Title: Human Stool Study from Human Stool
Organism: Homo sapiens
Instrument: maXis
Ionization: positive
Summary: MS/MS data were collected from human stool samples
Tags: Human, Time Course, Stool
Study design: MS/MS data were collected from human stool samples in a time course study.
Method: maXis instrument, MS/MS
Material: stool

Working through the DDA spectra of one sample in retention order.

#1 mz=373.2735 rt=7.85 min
over 15%: m/z 107.087 [C8H11+] 109.101 [C8H13+] 147.117 [C11H15+] 149.134 [C11H17+] 161.133 [C12H17+] 175.150 [C13H19+] 201.163 [C15H21+] 215.178 [C16H23+] 261.187 [C17H25O2+] 357.278
ID: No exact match. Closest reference: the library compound, CC(CCC(=O)O)C1CCC2C3CCC4CC(O)CC(O)C4(C)C3CCC12C ([M+H-H2O]+ 375.2894), shifted by -2.0157 (-H2). That gives C24H37O3+. The formula is firmer than the structure.

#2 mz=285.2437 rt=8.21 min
over 15%: m/z 91.055 [C7H7+] 95.087 [C7H11+] 105.069 [C8H9+] 107.086 [C8H11+] 109.102 [C8H13+] 115.055 119.087 [C9H11+] 121.101 [C9H13+] 135.118 [C10H15+] 149.134 [C11H17+]
ID: Composition C17H33O3+; not identified further.

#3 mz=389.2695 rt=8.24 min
over 15%: m/z 145.101 [C11H13+] 147.117 [C11H15+] 159.117 [C12H15+] 161.133 [C12H17+] 185.132 [C14H17+] 199.149 [C15H19+] 213.164 [C16H21+] 307.242 [C23H31+] 325.254 [C23H33O+] 353.248 [C24H33O2+]
ID: Composition C24H37O4+; not identified further. Likely class: Steroids and steroid derivatives.

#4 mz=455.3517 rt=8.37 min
over 15%: m/z 119.086 [C9H11+] 133.104 145.102 [C11H13+] 149.132 [C11H17+] 187.148 [C14H19+] 189.165 [C14H21+] 191.178 [C14H23+] 201.163 [C15H21+] 203.176 205.159 [C14H21O+]
ID: Composition C30H47O3+; not identified further.

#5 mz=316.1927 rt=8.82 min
up to 15%: m/z 136.049 157.068 168.139 173.096 [C12H13O+] 187.076 [C12H11O2+] 194.152 [C12H20NO+] 231.103 [C14H15O3+] 316.196
over 15%: m/z 112.077 [C6H10NO+] 135.045 [C8H7O2+]
ID: C19H25NO3, [M+H]+: piperettine or an isomer (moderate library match). O=C(CCCCC=Cc1ccc2c(c1)OCO2)N1CCCCC1. (Organoheterocyclic compounds > Benzodioxoles)

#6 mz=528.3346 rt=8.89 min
over 15%: m/z 136.042 212.158 215.180 [C16H23+] 225.167 236.095 [C12H14NO4+] 321.262 339.270 [C24H35O+] 340.272 492.313 [C31H42NO4+] 493.319
ID: Likely formula C31H45NO6 ([M+H]+, ion C31H46NO6+). Likely class: Steroids and steroid derivatives.
Structure candidates for C31H45NO6 [M+H]+, most likely first: CC(CCC(=O)Nc1ccc(O)c(C(=O)O)c1)C1CCC2C3CCC4CC(O)CCC4(C)C3CC(O)C12C (in silico), p=0.18 | CC(CCC(=O)Nc1ccc(O)c(C(=O)O)c1)C1CCC2C3C(O)CC4CC(O)CCC4(C)C3CCC12C, p=0.06 | not listed, p=0.76

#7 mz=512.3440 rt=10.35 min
over 15%: m/z 135.120 136.040 [C7H6NO2+] 177.132 191.146 236.097 318.177 323.279 341.290 494.333 [C31H44NO4+] 495.333
ID: Likely formula C31H45NO5 ([M+H]+, ion C31H46NO5+). Likely class: Steroids and steroid derivatives.
Structure candidates for C31H45NO5 [M+H]+, most likely first: CC(CCC(=O)Nc1ccc(O)c(C(=O)O)c1)C1CCC2C3CCC4CC(O)CCC4(C)C3CCC12C (in silico), p=0.20 | CC(CCC(=O)Nc1ccc(O)c(C(=O)O)c1)C1CCC2C3C(O)CC4CCCCC4(C)C3CCC12C, p=0.05 | not listed, p=0.75

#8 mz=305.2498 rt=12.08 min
over 15%: m/z 109.103 [C8H13+] 121.103 [C9H13+] 135.120 145.104 147.118 [C11H15+] 149.133 [C11H17+] 161.133 [C12H17+] 163.151 259.244 [C19H31+] 269.227 [C20H29+]
ID: Composition C20H33O2+; not identified further.
